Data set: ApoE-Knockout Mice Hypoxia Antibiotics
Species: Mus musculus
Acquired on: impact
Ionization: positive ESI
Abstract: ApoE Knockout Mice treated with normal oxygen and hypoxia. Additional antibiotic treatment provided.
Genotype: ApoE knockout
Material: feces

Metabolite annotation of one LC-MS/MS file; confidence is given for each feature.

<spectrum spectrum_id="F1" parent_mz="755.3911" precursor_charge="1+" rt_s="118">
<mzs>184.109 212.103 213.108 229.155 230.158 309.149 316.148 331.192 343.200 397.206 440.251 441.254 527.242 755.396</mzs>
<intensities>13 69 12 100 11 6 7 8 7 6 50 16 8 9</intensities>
<annotation>"C8H14N3O2+" "C9H14N3O3+" "" "C11H21N2O3+" "" "C20H21O3+" "C8H22N5O8+" "" "" "" "" "" "C17H35N8O11+" "C33H55N8O12+ precursor"</annotation>
</spectrum>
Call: Likely formula C33H54N8O12 ([M+H]+, ion C33H55N8O12+). Confidence 0.96.

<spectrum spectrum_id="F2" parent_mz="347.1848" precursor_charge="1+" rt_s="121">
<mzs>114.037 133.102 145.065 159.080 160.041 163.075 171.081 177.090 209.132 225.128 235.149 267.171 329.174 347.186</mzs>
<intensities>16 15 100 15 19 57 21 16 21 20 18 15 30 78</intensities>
<annotation>"" "C10H13+" "C10H9O+" "C11H11O+" "" "C10H11O2+" "C12H11O+" "" "C16H17+" "C16H17O+" "C18H19+" "" "C20H25O4+" "C20H27O5+ precursor"</annotation>
</spectrum>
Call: Ion formula C20H27O5+; adduct and structure open. Confidence 0.99.

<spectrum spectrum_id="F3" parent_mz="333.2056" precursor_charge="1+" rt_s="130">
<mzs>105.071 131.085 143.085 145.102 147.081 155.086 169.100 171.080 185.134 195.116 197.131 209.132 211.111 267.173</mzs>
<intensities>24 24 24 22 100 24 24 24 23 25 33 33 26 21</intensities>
<annotation>"C8H9+" "C10H11+" "C11H11+" "C11H13+" "C10H11O+" "C12H11+" "" "C12H11O+" "" "" "" "" "" "C19H23O+"</annotation>
</spectrum>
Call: Likely formula C20H28O4 ([M+H]+, ion C20H29O4+). Confidence 0.96.

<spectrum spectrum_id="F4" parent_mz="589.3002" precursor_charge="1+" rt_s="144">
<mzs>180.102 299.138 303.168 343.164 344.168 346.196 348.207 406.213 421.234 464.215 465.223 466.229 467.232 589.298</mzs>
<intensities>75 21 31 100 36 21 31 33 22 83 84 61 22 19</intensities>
<annotation>"C10H14NO2+" "C17H19N2O3+" "C12H23N4O5+" "C19H23N2O4+" "" "C15H28N3O6+" "C22H26N3O+" "C24H28N3O3+" "C22H33N2O6+" "" "" "C30H30N2O3+•" "" "C33H41N4O6+ precursor"</annotation>
</spectrum>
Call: Likely formula C33H40N4O6 ([M+H]+, ion C33H41N4O6+). Class: Tetrapyrroles and derivatives. Confidence 0.94.
Candidates for C33H40N4O6 [M+H]+, with the chance of each: C=CC1=C(C)C(CC2=NC(=Cc3[nH]c(CC4NC(=O)C(C)=C4CC)c(C)c3CCC(=O)O)C(CCC(=O)O)=C2C)NC1=O: 0.50; none of these: 0.50

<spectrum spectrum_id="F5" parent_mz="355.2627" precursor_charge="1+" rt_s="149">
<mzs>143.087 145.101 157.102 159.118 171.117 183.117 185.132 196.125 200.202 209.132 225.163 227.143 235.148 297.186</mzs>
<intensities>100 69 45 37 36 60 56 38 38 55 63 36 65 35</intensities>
<annotation>"C11H11+" "C11H13+" "C12H13+" "C12H15+" "C13H15+" "C14H15+" "C14H17+" "C15H16+•" "" "C16H17+" "C17H21+" "C16H19O+" "" "C20H25O2+"</annotation>
</spectrum>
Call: Ion formula C24H35O2+; adduct and structure open. May be an in-source fragment. Confidence 0.92.

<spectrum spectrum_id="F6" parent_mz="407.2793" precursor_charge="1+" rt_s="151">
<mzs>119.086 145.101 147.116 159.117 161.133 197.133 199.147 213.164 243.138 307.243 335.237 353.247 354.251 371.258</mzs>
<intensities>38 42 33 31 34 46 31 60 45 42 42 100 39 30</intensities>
<annotation>"C9H11+" "C11H13+" "C11H15+" "C12H15+" "C12H17+" "C15H17+" "C15H19+" "C16H21+" "" "C23H31+" "C24H31O+" "C24H33O2+" "" "C24H35O3+"</annotation>
</spectrum>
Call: [M+H]+ of C24H38O5. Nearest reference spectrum 3-alpha-7-beta-12-keto, CC(CCC(=O)O)C1CCC2C3C(O)CC4CC(O)CCC4(C)C3CC(=O)C12C; the fit is partial, so an isomer is as likely.

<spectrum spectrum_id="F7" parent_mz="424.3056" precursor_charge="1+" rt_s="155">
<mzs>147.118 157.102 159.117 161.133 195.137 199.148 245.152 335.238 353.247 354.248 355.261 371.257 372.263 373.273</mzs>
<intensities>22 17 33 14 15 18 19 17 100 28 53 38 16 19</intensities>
<annotation>"C11H15+" "C12H13+" "C12H15+" "C12H17+" "C12H19O2+" "C15H19+" "" "C24H31O+" "C24H33O2+" "" "" "C24H35O3+" "" ""</annotation>
</spectrum>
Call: Likely formula C24H38O5 ([M+NH4]+, ion C24H42NO5+). Class: Steroids and steroid derivatives. Confidence 0.90.
Candidates, with the chance of each: 3-alpha-7-beta-12-keto, CC(CCC(=O)O)C1CCC2C3C(O)CC4CC(O)CCC4(C)C3CC(=O)C12C as [M+NH4]+: 0.28; 7-Ketodeoxycholic acid, CC(CCC(=O)O)C1CCC2C3C(=O)CC4CC(O)CCC4(C)C3CC(O)C12C as [M+NH4]+: 0.09; CC(CCC(=O)O)C1CCC2C3C(CCC12C)C1(C)CCC(O)CC1(O)C3C=O as [M+NH4]+: 0.03; CC(CCC(=O)O)C1CCC2C3C(O)CC4CC(N)(O)CCC4(C)C3CC(O)C12C as [M+H]+: 0.03; none of these: 0.57

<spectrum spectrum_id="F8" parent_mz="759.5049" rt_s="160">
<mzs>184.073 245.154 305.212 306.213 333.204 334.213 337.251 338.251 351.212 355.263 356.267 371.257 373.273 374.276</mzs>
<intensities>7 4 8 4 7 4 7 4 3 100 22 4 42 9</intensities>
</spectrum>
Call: Not annotated.

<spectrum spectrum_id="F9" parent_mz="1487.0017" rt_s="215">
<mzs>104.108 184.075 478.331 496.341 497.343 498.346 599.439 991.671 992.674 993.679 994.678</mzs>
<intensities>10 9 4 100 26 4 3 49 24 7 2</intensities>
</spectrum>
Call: Unknown.

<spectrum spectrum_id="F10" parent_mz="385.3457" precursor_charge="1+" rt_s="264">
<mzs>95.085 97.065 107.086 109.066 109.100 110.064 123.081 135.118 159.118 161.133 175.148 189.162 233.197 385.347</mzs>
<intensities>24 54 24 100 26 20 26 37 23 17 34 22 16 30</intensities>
<annotation>"C7H11+" "C6H9O+" "C8H11+" "C7H9O+" "C8H13+" "" "C8H11O+" "C10H15+" "C12H15+" "C12H17+" "C13H19+" "" "" "C27H45O+ precursor"</annotation>
</spectrum>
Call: Ion formula C27H45O+; adduct and structure open. Confidence 0.99.

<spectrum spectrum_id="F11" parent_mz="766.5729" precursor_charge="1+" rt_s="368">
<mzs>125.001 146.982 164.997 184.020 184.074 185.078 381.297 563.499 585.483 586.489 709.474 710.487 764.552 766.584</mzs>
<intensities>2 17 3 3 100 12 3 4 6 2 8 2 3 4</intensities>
<annotation>"" "" "" "" "C5H15NO4P+" "" "" "" "" "" "" "" "" "C44H81NO7P+ precursor"</annotation>
</spectrum>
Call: Ion formula C44H81NO7P+; adduct and structure open. Confidence 0.99.

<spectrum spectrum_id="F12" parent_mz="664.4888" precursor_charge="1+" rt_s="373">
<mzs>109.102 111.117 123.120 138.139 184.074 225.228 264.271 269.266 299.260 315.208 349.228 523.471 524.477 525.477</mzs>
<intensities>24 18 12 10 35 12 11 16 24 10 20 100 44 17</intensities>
<annotation>"C8H13+" "C8H15+" "" "" "C5H15NO4P+" "" "" "" "C18H35O3+" "C17H32O3P+" "" "C33H63O4+" "" ""</annotation>
</spectrum>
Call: Ion formula C35H71NO8P+; adduct and structure open. Confidence 0.97.

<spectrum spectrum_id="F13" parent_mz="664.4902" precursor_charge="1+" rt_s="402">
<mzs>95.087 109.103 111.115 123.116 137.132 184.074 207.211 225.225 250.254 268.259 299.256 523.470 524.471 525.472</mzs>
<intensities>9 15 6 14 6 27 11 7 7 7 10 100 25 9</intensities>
<annotation>"C7H11+" "" "" "" "C10H17+" "C5H15NO4P+" "C15H27+" "" "C17H32N+" "" "" "C33H63O4+" "" ""</annotation>
</spectrum>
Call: Ion formula C35H71NO8P+; adduct and structure open. Class: Glycerophospholipids. Confidence 0.99.

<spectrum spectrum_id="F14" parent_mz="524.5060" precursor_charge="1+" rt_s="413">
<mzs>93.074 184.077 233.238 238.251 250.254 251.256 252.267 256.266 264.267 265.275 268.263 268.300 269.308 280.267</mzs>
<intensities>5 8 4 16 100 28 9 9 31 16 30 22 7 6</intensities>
<annotation>"" "" "" "" "C17H32N+" "" "" "C16H34NO+" "" "" "C17H34NO+" "C18H38N+" "" ""</annotation>
</spectrum>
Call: ceramide; Cer 33:1;O2; C33H65NO3; [M+H]+.

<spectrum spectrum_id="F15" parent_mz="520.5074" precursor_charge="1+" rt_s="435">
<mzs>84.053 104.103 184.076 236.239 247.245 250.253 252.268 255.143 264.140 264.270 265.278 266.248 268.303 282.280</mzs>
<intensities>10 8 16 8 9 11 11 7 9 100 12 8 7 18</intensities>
<annotation>"" "" "" "C16H30N+" "" "C17H32N+" "C17H34N+" "" "" "C18H34N+" "" "C17H32NO+" "" "C18H36NO+"</annotation>
</spectrum>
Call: Fragments are those of a ceramide. Mass fits Cer 18:1;O2/16:0, C34H67NO3, as [M+H-H2O]+. Double-bond positions are not determined.

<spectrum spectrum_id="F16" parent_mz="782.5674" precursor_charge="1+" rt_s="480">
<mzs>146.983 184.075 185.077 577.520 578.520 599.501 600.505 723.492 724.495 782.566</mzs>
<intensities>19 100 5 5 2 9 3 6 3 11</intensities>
<annotation>"C2H5NaO4P+" "C12H10NO+" "" "" "" "C37H68NaO4+" "" "C39H73NaO8P+" "" "C42H82NNaO8P+ precursor"</annotation>
</spectrum>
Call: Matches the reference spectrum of PC 34:1: C42H82NO8P, ion [M+Na]+.
